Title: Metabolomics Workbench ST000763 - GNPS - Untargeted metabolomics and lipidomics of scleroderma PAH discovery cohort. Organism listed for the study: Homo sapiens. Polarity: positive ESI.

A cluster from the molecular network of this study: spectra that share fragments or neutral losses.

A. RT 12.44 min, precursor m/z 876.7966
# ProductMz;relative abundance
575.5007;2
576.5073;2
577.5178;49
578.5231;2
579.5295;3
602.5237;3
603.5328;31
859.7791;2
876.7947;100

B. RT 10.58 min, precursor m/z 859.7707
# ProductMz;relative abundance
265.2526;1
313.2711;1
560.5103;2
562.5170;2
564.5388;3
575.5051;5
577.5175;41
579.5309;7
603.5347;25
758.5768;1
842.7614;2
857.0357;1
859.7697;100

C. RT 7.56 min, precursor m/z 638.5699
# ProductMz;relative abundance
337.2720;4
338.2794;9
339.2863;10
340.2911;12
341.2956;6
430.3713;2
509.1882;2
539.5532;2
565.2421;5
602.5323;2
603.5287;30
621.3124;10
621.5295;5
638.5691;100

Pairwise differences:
A - B: 17.0259 (+H3N)
A - C: 238.2267 (+C16H30O)

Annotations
A: Lipid: TG 52:2 (C55H102O6, [M+NH4]+).
B: C55H103O6+; most likely C55H102O6 as [M+H]+. No structure assigned. Likely class: Glycerolipids.
C: diacylglycerol; DG 36:2; C39H72O5; [M+NH4]+.
